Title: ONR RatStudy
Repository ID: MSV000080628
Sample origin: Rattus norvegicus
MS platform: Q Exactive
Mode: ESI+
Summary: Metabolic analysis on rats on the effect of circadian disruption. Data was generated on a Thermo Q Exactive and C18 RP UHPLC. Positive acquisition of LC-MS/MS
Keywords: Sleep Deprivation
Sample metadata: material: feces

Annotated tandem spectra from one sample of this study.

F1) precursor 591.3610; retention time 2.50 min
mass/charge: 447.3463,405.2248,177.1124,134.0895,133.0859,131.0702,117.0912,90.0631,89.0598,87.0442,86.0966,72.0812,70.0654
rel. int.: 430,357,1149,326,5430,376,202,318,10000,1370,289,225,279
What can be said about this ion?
Level 3: C26H54O14 | [M+H]+ | HO-PEG13-OH or isomer | OCCOCCOCCOCCOCCOCCOCCOCCOCCOCCOCCOCCOCCO.
Annotated peaks: m/z 177.1124 C8H17O4+ | m/z 133.0859 C6H13O3+ | m/z 131.0702 C6H11O3+ | m/z 117.0912 C6H13O2+ | m/z 89.0598 C4H9O2+ | m/z 87.0442 C4H7O2+

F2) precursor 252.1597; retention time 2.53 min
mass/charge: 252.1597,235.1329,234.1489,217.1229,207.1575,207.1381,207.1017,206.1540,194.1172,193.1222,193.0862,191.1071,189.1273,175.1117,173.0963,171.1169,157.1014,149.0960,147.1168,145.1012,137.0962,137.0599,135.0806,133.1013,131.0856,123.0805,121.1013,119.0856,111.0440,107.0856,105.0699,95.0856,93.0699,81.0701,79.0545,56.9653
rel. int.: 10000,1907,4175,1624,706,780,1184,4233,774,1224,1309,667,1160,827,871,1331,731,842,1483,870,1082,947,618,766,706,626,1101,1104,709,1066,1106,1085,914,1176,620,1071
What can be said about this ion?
Ion formula C14H22NO3+; adduct and structure open.
Annotated peaks: m/z 252.1597 C14H22NO3+ (precursor) | m/z 235.1329 C14H19O3+ (loss of NH3) | m/z 234.1489 C14H20NO2+ (loss of H2O) | m/z 217.1229 C14H17O2+ (loss of H2O + NH3) | m/z 207.1381 C13H19O2+ (loss of CH3NO) | m/z 207.1017 C12H15O3+ (loss of C2H7N) | m/z 206.1540 C13H20NO+ (loss of CH2O2) | m/z 194.1172 C11H16NO2+ (loss of C3H6O) | m/z 193.1222 C12H17O2+ (loss of C2H5NO) | m/z 193.0862 C11H13O3+ (loss of C3H9N) | m/z 191.1071 C12H15O2+ (loss of C2H7NO) | m/z 189.1273 C13H17O+ (loss of CH5NO2) | m/z 175.1117 C12H15O+ (loss of C2H7NO2) | m/z 173.0963 C12H13O+ (loss of C2H9NO2) | m/z 171.1169 C13H15+ (loss of CH7NO3) | m/z 157.1014 C12H13+ (loss of C2H9NO3) | m/z 149.0960 C10H13O+ (loss of C4H9NO2) | m/z 147.1168 C11H15+ (loss of C3H7NO3) | m/z 145.1012 C11H13+ (loss of C3H9NO3) | m/z 137.0962 C9H13O+ (loss of C5H9NO2) | m/z 137.0599 C8H9O2+ (loss of C6H13NO) | m/z 135.0806 C9H11O+ (loss of C5H11NO2) | m/z 133.1013 C10H13+ (loss of C4H9NO3) | m/z 131.0856 C10H11+ (loss of C4H11NO3) | m/z 123.0805 C8H11O+ (loss of C6H11NO2) | m/z 119.0856 C9H11+ (loss of C5H11NO3) | m/z 111.0440 C6H7O2+ (loss of C8H15NO) | m/z 107.0856 C8H11+ (loss of C6H11NO3) | m/z 105.0699 C8H9+ (loss of C6H13NO3) | m/z 95.0856 C7H11+ (loss of C7H11NO3) | m/z 93.0699 C7H9+ (loss of C7H13NO3) | m/z 81.0701 C6H9+ (loss of C8H13NO3) | m/z 79.0545 C6H7+ (loss of C8H15NO3)

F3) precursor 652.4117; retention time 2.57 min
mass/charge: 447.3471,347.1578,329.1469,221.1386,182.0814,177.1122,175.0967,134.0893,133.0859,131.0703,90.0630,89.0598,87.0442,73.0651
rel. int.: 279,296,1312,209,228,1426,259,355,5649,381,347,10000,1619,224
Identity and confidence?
Formula C28H58O15, ion [M+NH4]+. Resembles HO-PEG14-OH (OCCOCCOCCOCCOCCOCCOCCOCCOCCOCCOCCOCCOCCOCCO) but not peak for peak; possibly an isomer.
Annotated peaks: m/z 221.1386 C10H21O5+ | m/z 177.1122 C8H17O4+ | m/z 175.0967 C8H15O4+ | m/z 133.0859 C6H13O3+ | m/z 131.0703 C6H11O3+ | m/z 89.0598 C4H9O2+ | m/z 87.0442 C4H7O2+ | m/z 73.0651 C4H9O+

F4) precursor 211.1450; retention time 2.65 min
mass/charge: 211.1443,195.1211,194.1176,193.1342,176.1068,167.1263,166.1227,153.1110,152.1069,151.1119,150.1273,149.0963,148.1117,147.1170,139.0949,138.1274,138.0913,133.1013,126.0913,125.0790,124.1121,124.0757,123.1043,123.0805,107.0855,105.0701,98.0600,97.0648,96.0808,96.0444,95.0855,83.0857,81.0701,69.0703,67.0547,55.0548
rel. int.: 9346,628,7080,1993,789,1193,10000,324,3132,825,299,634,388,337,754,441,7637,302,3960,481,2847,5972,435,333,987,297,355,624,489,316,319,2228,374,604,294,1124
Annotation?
Ion formula C11H19N2O2+; adduct and structure open.
Annotated peaks: m/z 211.1443 C11H19N2O2+ (precursor) | m/z 194.1176 C11H16NO2+ (loss of NH3) | m/z 193.1342 C11H17N2O+ (loss of H2O) | m/z 176.1068 C11H14NO+ (loss of H2O + NH3) | m/z 166.1227 C10H16NO+ (loss of CH3NO) | m/z 152.1069 C9H14NO+ (loss of C2H5NO) | m/z 151.1119 C10H15O+ (loss of CH4N2O) | m/z 149.0963 C10H13O+ (loss of CH6N2O) | m/z 138.1274 C9H16N+ (loss of C2H3NO2) | m/z 138.0913 C8H12NO+ (loss of C3H7NO) | m/z 126.0913 C7H12NO+ (loss of C4H7NO) | m/z 124.1121 C8H14N+ (loss of C3H5NO2) | m/z 124.0757 C7H10NO+ (loss of C4H9NO) | m/z 107.0855 C8H11+ (loss of C3H8N2O2) | m/z 97.0648 C6H9O+ (loss of C5H10N2O) | m/z 96.0808 C6H10N+ (loss of C5H9NO2) | m/z 83.0857 C6H11+ (loss of C5H8N2O2) | m/z 69.0703 C5H9+ (loss of C6H10N2O2) | m/z 55.0548 C4H7+ (loss of C7H12N2O2)

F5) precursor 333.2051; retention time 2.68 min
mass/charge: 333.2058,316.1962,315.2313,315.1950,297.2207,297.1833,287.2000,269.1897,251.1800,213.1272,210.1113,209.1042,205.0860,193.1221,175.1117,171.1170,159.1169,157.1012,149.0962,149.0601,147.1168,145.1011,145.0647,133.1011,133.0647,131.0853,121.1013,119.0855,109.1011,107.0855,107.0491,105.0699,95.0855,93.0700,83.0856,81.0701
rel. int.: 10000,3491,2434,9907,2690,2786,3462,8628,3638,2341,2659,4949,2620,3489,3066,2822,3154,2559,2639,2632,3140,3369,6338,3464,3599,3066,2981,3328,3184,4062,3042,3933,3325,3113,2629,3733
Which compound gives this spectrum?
Ion C20H29O4+, likely [M+H]+ of C20H28O4; structure open.
Annotated peaks: m/z 333.2058 C20H29O4+ (precursor) | m/z 315.1950 C20H27O3+ (loss of H2O) | m/z 297.1833 C20H25O2+ (loss of 2 H2O) | m/z 287.2000 C19H27O2+ (loss of CH2O2) | m/z 269.1897 C19H25O+ (loss of CH2O2 + H2O) | m/z 251.1800 C19H23+ (loss of CH6O4) | m/z 213.1272 C15H17O+ (loss of C5H12O3) | m/z 205.0860 C12H13O3+ (loss of C8H16O) | m/z 193.1221 C12H17O2+ (loss of C8H12O2) | m/z 175.1117 C12H15O+ (loss of C8H14O3) | m/z 171.1170 C13H15+ (loss of C7H14O4) | m/z 159.1169 C12H15+ (loss of C8H14O4) | m/z 157.1012 C12H13+ (loss of C8H16O4) | m/z 149.0962 C10H13O+ (loss of C10H16O3) | m/z 149.0601 C9H9O2+ (loss of C11H20O2) | m/z 147.1168 C11H15+ (loss of C9H14O4) | m/z 145.1011 C11H13+ (loss of C9H16O4) | m/z 145.0647 C10H9O+ (loss of C10H20O3) | m/z 133.1011 C10H13+ | m/z 133.0647 C9H9O+ | m/z 131.0853 C10H11+ | m/z 119.0855 C9H11+ | m/z 109.1011 C8H13+ | m/z 107.0855 C8H11+ | m/z 107.0491 C7H7O+ | m/z 105.0699 C8H9+ | m/z 95.0855 C7H11+ | m/z 93.0700 C7H9+ | m/z 83.0856 C6H11+ | m/z 81.0701 C6H9+
Ranked candidates for C20H28O4 [M+H]+: Marrubiin, CC1CC2OC(=O)C3(C)CCCC(C)(C23)C1(O)CCc1ccoc1 (0.18) | other (0.82)

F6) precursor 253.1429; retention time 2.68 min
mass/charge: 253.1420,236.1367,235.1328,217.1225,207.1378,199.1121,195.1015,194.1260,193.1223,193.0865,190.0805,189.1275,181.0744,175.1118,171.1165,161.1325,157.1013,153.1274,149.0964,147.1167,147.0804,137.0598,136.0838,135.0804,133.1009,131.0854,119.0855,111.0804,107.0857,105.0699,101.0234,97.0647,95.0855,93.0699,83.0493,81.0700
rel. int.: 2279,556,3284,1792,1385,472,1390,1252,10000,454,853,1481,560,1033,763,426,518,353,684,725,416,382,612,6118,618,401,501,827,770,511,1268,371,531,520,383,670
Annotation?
Ion C14H21O4+, likely [M+H]+ of C14H20O4; structure open.
Annotated peaks: m/z 253.1420 C14H21O4+ (precursor) | m/z 235.1328 C14H19O3+ (loss of H2O) | m/z 217.1225 C14H17O2+ (loss of 2 H2O) | m/z 207.1378 C13H19O2+ (loss of CH2O2) | m/z 199.1121 C14H15O+ (loss of 3 H2O) | m/z 195.1015 C11H15O3+ (loss of C3H6O) | m/z 193.1223 C12H17O2+ (loss of C2H4O2) | m/z 193.0865 C11H13O3+ (loss of C3H8O) | m/z 189.1275 C13H17O+ (loss of CH2O2 + H2O) | m/z 175.1118 C12H15O+ (loss of C2H6O3) | m/z 171.1165 C13H15+ (loss of CH6O4) | m/z 161.1325 C12H17+ (loss of C2H4O4) | m/z 157.1013 C12H13+ (loss of C2H8O4) | m/z 149.0964 C10H13O+ (loss of C4H8O3) | m/z 147.1167 C11H15+ (loss of C3H6O4) | m/z 147.0804 C10H11O+ (loss of C4H10O3) | m/z 135.0804 C9H11O+ (loss of C5H10O3) | m/z 133.1009 C10H13+ (loss of C4H8O4) | m/z 131.0854 C10H11+ (loss of C4H10O4) | m/z 119.0855 C9H11+ (loss of C5H10O4) | m/z 111.0804 C7H11O+ (loss of C7H10O3) | m/z 107.0857 C8H11+ (loss of C6H10O4) | m/z 105.0699 C8H9+ (loss of C6H12O4) | m/z 101.0234 C4H5O3+ (loss of C10H16O) | m/z 95.0855 C7H11+ (loss of C7H10O4) | m/z 93.0699 C7H9+ (loss of C7H12O4) | m/z 81.0700 C6H9+ (loss of C8H12O4)

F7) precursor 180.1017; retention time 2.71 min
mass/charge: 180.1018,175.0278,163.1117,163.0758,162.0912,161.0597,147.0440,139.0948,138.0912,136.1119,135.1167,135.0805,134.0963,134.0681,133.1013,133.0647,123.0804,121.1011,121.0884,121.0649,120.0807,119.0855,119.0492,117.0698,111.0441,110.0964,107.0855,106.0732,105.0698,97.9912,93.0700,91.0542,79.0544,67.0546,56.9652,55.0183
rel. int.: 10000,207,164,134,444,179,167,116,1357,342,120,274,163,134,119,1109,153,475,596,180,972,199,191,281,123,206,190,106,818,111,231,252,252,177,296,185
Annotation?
Ion formula C10H14NO2+; adduct and structure open.
Annotated peaks: m/z 180.1018 C10H14NO2+ (precursor) | m/z 163.0758 C10H11O2+ (loss of NH3) | m/z 162.0912 C10H12NO+ (loss of H2O) | m/z 138.0912 C8H12NO+ (loss of C2H2O) | m/z 136.1119 C9H14N+ (loss of CO2) | m/z 135.0805 C9H11O+ (loss of CH3NO) | m/z 134.0963 C9H12N+ (loss of CH2O2) | m/z 133.0647 C9H9O+ (loss of CH5NO) | m/z 123.0804 C8H11O+ (loss of C2H3NO) | m/z 121.0649 C8H9O+ (loss of C2H5NO) | m/z 120.0807 C8H10N+ (loss of C2H4O2) | m/z 119.0855 C9H11+ (loss of CH3NO2) | m/z 119.0492 C8H7O+ (loss of C2H7NO) | m/z 117.0698 C9H9+ (loss of CH5NO2) | m/z 111.0441 C6H7O2+ (loss of C4H7N) | m/z 110.0964 C7H12N+ (loss of C3H2O2) | m/z 107.0855 C8H11+ (loss of C2H3NO2) | m/z 105.0698 C8H9+ (loss of C2H5NO2) | m/z 93.0700 C7H9+ (loss of C3H5NO2) | m/z 91.0542 C7H7+ (loss of C3H7NO2) | m/z 79.0544 C6H7+ (loss of C4H7NO2) | m/z 67.0546 C5H7+ (loss of C5H7NO2) | m/z 55.0183 C3H3O+ (loss of C7H11NO)

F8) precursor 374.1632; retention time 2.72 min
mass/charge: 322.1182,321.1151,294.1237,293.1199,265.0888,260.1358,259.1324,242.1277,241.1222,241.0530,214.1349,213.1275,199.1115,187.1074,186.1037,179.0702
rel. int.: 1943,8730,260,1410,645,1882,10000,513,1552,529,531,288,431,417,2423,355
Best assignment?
Ion C17H28NO6S+, likely [M+NH4]+ of C17H24O6S; structure open.
Annotated peaks: m/z 321.1151 C17H21O4S+ (loss of 2 H2O + NH3) | m/z 293.1199 C16H21O3S+ (loss of CH7NO3) | m/z 265.0888 C14H17O3S+ (loss of C3H11NO3) | m/z 259.1324 C16H19O3+ (loss of CH9NO3S) | m/z 241.1222 C16H17O2+ (loss of CH11NO4S) | m/z 241.0530 C11H13O4S+ (loss of C6H15NO2) | m/z 199.1115 C14H15O+ (loss of C3H13NO5S) | m/z 186.1037 C13H14O+•

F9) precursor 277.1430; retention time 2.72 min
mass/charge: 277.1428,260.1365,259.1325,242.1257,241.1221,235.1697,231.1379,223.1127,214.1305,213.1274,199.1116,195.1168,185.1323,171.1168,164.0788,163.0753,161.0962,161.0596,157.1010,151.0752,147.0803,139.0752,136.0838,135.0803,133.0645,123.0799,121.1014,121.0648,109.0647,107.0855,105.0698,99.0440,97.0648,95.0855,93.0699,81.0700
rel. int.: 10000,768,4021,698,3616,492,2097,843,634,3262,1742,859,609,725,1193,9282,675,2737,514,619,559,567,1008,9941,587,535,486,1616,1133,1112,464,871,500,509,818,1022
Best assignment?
Ion formula C16H21O4+; adduct and structure open.
Annotated peaks: m/z 277.1428 C16H21O4+ (precursor) | m/z 259.1325 C16H19O3+ (loss of H2O) | m/z 241.1221 C16H17O2+ (loss of 2 H2O) | m/z 231.1379 C15H19O2+ (loss of CH2O2) | m/z 223.1127 C16H15O+ (loss of 3 H2O) | m/z 213.1274 C15H17O+ (loss of CH2O2 + H2O) | m/z 199.1116 C14H15O+ (loss of C2H6O3) | m/z 195.1168 C15H15+ (loss of CH6O4) | m/z 185.1323 C14H17+ (loss of C2H4O4) | m/z 171.1168 C13H15+ (loss of C3H6O4) | m/z 163.0753 C10H11O2+ (loss of C6H10O2) | m/z 161.0962 C11H13O+ (loss of C5H8O3) | m/z 161.0596 C10H9O2+ (loss of C6H12O2) | m/z 157.1010 C12H13+ (loss of C4H8O4) | m/z 151.0752 C9H11O2+ (loss of C7H10O2) | m/z 147.0803 C10H11O+ (loss of C6H10O3) | m/z 139.0752 C8H11O2+ (loss of C8H10O2) | m/z 135.0803 C9H11O+ (loss of C7H10O3) | m/z 133.0645 C9H9O+ (loss of C7H12O3) | m/z 123.0799 C8H11O+ (loss of C8H10O3) | m/z 121.0648 C8H9O+ (loss of C8H12O3) | m/z 109.0647 C7H9O+ (loss of C9H12O3) | m/z 107.0855 C8H11+ (loss of C8H10O4) | m/z 105.0698 C8H9+ (loss of C8H12O4) | m/z 99.0440 C5H7O2+ (loss of C11H14O2) | m/z 97.0648 C6H9O+ (loss of C10H12O3) | m/z 95.0855 C7H11+ (loss of C9H10O4) | m/z 93.0699 C7H9+ (loss of C9H12O4) | m/z 81.0700 C6H9+ (loss of C10H12O4)

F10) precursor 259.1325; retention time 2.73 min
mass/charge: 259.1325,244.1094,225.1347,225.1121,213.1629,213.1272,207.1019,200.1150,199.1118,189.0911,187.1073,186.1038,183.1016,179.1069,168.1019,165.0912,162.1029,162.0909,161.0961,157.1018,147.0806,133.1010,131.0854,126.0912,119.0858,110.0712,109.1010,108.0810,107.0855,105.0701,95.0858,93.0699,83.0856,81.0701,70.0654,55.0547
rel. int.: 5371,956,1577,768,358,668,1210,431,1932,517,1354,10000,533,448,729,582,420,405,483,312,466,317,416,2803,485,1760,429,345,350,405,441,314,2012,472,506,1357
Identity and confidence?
Ion formula probably C16H19O3+.
Annotated peaks: m/z 259.1325 C16H19O3+ (precursor) | m/z 213.1272 C15H17O+ (loss of CH2O2) | m/z 207.1019 C12H15O3+ (loss of C4H4) | m/z 199.1118 C14H15O+ (loss of C2H4O2) | m/z 189.0911 C12H13O2+ (loss of C4H6O) | m/z 186.1038 C13H14O+• | m/z 183.1016 C10H15O3+ (loss of C6H4) | m/z 179.1069 C11H15O2+ (loss of C5H4O) | m/z 165.0912 C10H13O2+ (loss of C6H6O) | m/z 161.0961 C11H13O+ (loss of C5H6O2) | m/z 147.0806 C10H11O+ (loss of C6H8O2) | m/z 131.0854 C10H11+ (loss of C6H8O3) | m/z 119.0858 C9H11+ (loss of C7H8O3) | m/z 109.1010 C8H13+ (loss of C8H6O3) | m/z 105.0701 C8H9+ (loss of C8H10O3) | m/z 95.0858 C7H11+ (loss of C9H8O3) | m/z 83.0856 C6H11+ (loss of C10H8O3) | m/z 81.0701 C6H9+ (loss of C10H10O3) | m/z 55.0547 C4H7+

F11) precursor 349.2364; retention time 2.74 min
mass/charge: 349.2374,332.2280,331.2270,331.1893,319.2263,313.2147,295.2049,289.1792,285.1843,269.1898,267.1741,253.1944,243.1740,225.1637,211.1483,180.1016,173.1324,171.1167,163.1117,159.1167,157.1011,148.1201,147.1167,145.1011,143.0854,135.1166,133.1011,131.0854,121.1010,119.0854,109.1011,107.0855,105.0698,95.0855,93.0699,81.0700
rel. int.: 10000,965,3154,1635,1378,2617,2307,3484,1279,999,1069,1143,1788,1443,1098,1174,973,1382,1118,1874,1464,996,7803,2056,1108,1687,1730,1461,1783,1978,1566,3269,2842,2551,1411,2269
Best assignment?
Ion formula C21H33O4+; adduct and structure open.
Annotated peaks: m/z 349.2374 C21H33O4+ (precursor) | m/z 331.2270 C21H31O3+ (loss of H2O) | m/z 319.2263 C20H31O3+ (loss of CH2O) | m/z 313.2147 C21H29O2+ (loss of 2 H2O) | m/z 295.2049 C21H27O+ (loss of 3 H2O) | m/z 289.1792 C18H25O3+ (loss of C3H8O) | m/z 285.1843 C19H25O2+ (loss of C2H8O2) | m/z 269.1898 C19H25O+ (loss of C2H8O3) | m/z 267.1741 C19H23O+ (loss of C2H10O3) | m/z 253.1944 C19H25+ (loss of C2H8O4) | m/z 243.1740 C17H23O+ (loss of C4H10O3) | m/z 173.1324 C13H17+ (loss of C8H16O4) | m/z 171.1167 C13H15+ (loss of C8H18O4) | m/z 163.1117 C11H15O+ (loss of C10H18O3) | m/z 159.1167 C12H15+ (loss of C9H18O4) | m/z 157.1011 C12H13+ (loss of C9H20O4) | m/z 147.1167 C11H15+ | m/z 145.1011 C11H13+ | m/z 143.0854 C11H11+ | m/z 135.1166 C10H15+ | m/z 133.1011 C10H13+ | m/z 131.0854 C10H11+ | m/z 119.0854 C9H11+ | m/z 109.1011 C8H13+ | m/z 107.0855 C8H11+ | m/z 105.0698 C8H9+ | m/z 95.0855 C7H11+ | m/z 93.0699 C7H9+ | m/z 81.0700 C6H9+

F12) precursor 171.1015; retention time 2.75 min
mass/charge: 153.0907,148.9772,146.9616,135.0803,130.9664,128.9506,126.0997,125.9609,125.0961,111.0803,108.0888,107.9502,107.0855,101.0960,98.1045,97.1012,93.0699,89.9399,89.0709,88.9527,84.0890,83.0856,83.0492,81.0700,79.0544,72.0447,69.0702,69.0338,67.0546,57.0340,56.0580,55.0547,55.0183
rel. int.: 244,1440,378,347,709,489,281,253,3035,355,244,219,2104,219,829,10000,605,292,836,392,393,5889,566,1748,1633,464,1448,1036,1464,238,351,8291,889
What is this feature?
Ion formula C9H15O3+; adduct and structure open.
Annotated peaks: m/z 125.0961 C8H13O+ (loss of CH2O2) | m/z 107.0855 C8H11+ (loss of CH2O2 + H2O) | m/z 97.1012 C7H13+ (loss of C2H2O3) | m/z 93.0699 C7H9+ (loss of C2H6O3) | m/z 83.0856 C6H11+ (loss of C3H4O3) | m/z 83.0492 C5H7O+ (loss of C4H8O2) | m/z 81.0700 C6H9+ (loss of C3H6O3) | m/z 79.0544 C6H7+ (loss of C3H8O3) | m/z 69.0702 C5H9+ (loss of C4H6O3) | m/z 69.0338 C4H5O+ (loss of C5H10O2) | m/z 67.0546 C5H7+ (loss of C4H8O3) | m/z 55.0547 C4H7+ (loss of C5H8O3) | m/z 55.0183 C3H3O+ (loss of C6H12O2)

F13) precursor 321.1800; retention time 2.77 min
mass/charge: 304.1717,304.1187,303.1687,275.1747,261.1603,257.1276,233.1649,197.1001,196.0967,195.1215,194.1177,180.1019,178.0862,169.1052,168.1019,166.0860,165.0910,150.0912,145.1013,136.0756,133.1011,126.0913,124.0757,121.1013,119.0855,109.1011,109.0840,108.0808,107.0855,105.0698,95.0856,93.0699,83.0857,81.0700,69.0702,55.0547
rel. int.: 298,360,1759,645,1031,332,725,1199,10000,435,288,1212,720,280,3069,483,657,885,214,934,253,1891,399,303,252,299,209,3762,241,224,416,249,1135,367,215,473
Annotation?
Ion formula probably C17H25N2O4+.
Annotated peaks: m/z 303.1687 C17H23N2O3+ (loss of H2O) | m/z 275.1747 C16H23N2O2+ (loss of CH2O2) | m/z 261.1603 C15H21N2O2+ (loss of C2H4O2) | m/z 233.1649 C14H21N2O+ (loss of C3H4O3) | m/z 196.0967 C10H14NO3+ (loss of C7H11NO) | m/z 180.1019 C10H14NO2+ (loss of C7H11NO2) | m/z 178.0862 C10H12NO2+ (loss of C7H13NO2) | m/z 168.1019 C9H14NO2+ (loss of C8H11NO2) | m/z 166.0860 C9H12NO2+ (loss of C8H13NO2) | m/z 165.0910 C10H13O2+ (loss of C7H12N2O2) | m/z 150.0912 C9H12NO+ (loss of C8H13NO3) | m/z 136.0756 C8H10NO+ (loss of C9H15NO3) | m/z 126.0913 C7H12NO+ (loss of C10H13NO3) | m/z 108.0808 C7H10N+ | m/z 95.0856 C7H11+ | m/z 83.0857 C6H11+ | m/z 55.0547 C4H7+

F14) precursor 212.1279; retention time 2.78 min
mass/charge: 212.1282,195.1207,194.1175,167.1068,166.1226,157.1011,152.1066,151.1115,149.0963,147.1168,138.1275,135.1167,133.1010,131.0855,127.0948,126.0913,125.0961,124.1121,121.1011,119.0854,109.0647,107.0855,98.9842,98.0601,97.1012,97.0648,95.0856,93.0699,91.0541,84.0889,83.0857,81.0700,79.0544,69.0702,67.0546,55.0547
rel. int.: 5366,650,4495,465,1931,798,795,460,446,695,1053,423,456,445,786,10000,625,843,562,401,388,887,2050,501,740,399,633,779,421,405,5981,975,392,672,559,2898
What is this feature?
Ion formula C11H18NO3+; adduct and structure open.
Annotated peaks: m/z 212.1282 C11H18NO3+ (precursor) | m/z 194.1175 C11H16NO2+ (loss of H2O) | m/z 167.1068 C10H15O2+ (loss of CH3NO) | m/z 166.1226 C10H16NO+ (loss of CH2O2) | m/z 152.1066 C9H14NO+ (loss of C2H4O2) | m/z 151.1115 C10H15O+ (loss of CH3NO2) | m/z 149.0963 C10H13O+ (loss of CH5NO2) | m/z 138.1275 C9H16N+ (loss of C2H2O3) | m/z 135.1167 C10H15+ (loss of CH3NO3) | m/z 133.1010 C10H13+ (loss of CH5NO3) | m/z 131.0855 C10H11+ (loss of CH7NO3) | m/z 126.0913 C7H12NO+ (loss of C4H6O2) | m/z 125.0961 C8H13O+ (loss of C3H5NO2) | m/z 124.1121 C8H14N+ (loss of C3H4O3) | m/z 119.0854 C9H11+ (loss of C2H7NO3) | m/z 107.0855 C8H11+ (loss of C3H7NO3) | m/z 98.0601 C5H8NO+ (loss of C6H10O2) | m/z 97.1012 C7H13+ (loss of C4H5NO3) | m/z 95.0856 C7H11+ (loss of C4H7NO3) | m/z 93.0699 C7H9+ (loss of C4H9NO3) | m/z 91.0541 C7H7+ (loss of C4H11NO3) | m/z 83.0857 C6H11+ (loss of C5H7NO3) | m/z 81.0700 C6H9+ (loss of C5H9NO3) | m/z 69.0702 C5H9+ (loss of C6H9NO3) | m/z 67.0546 C5H7+ (loss of C6H11NO3) | m/z 55.0547 C4H7+ (loss of C7H11NO3)

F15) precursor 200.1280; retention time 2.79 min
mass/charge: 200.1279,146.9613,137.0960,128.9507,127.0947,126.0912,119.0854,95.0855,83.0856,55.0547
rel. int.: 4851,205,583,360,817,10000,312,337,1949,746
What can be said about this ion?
Ion C10H18NO3+, likely [M+H]+ of C10H17NO3; structure open.
Annotated peaks: m/z 200.1279 C10H18NO3+ (precursor) | m/z 137.0960 C9H13O+ (loss of CH5NO2) | m/z 126.0912 C7H12NO+ (loss of C3H6O2) | m/z 83.0856 C6H11+ (loss of C4H7NO3) | m/z 55.0547 C4H7+ (loss of C6H11NO3)

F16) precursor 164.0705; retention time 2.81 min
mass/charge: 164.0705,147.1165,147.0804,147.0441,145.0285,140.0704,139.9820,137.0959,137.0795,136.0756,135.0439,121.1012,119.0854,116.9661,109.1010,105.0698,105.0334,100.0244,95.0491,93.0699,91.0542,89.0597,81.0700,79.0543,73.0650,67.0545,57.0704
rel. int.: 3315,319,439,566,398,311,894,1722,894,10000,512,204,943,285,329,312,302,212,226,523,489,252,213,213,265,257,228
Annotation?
Ion formula C9H10NO2+; adduct and structure open.
Annotated peaks: m/z 164.0705 C9H10NO2+ (precursor) | m/z 147.0441 C9H7O2+ (loss of NH3) | m/z 136.0756 C8H10NO+ (loss of CO) | m/z 135.0439 C8H7O2+ (loss of CH3N) | m/z 93.0699 C7H9+ (loss of C2HNO2) | m/z 91.0542 C7H7+ (loss of C2H3NO2)
Ranked candidates for C9H11NO3 [M+H-H2O]+: Tyrosine, NC(Cc1ccc(O)cc1)C(=O)O (0.15) | 2-(2-imino-6-oxocyclohexylidene)propanoic acid, CC(C(=O)O)=C1C(=N)CCCC1=O (0.05) | CC(=O)c1c(CO)cnc(C)c1O (0.04) | 3-Hydroxyphenylalanine, NC(Cc1cccc(O)c1)C(=O)O (0.03) | other (0.73)

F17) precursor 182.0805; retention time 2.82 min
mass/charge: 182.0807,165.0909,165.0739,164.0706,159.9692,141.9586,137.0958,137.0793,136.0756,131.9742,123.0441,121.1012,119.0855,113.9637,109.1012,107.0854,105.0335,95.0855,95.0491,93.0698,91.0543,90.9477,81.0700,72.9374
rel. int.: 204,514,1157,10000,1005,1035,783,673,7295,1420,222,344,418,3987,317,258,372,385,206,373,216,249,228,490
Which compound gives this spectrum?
Ion C9H12NO3+, likely [M+H]+ of C9H11NO3; structure open.
Annotated peaks: m/z 182.0807 C9H12NO3+ (precursor) | m/z 164.0706 C9H10NO2+ (loss of H2O) | m/z 136.0756 C8H10NO+ (loss of CH2O2)

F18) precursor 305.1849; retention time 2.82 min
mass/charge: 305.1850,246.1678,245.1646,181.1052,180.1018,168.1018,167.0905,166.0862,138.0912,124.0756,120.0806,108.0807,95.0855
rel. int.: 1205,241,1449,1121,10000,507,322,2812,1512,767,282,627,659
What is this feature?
Ion formula C17H25N2O3+; adduct and structure open.
Annotated peaks: m/z 305.1850 C17H25N2O3+ (precursor) | m/z 245.1646 C15H21N2O+ (loss of C2H4O2) | m/z 180.1018 C10H14NO2+ (loss of C7H11NO) | m/z 168.1018 C9H14NO2+ (loss of C8H11NO) | m/z 166.0862 C9H12NO2+ (loss of C8H13NO) | m/z 138.0912 C8H12NO+ (loss of C9H13NO2) | m/z 124.0756 C7H10NO+ (loss of C10H15NO2) | m/z 108.0807 C7H10N+ (loss of C10H15NO3) | m/z 95.0855 C7H11+
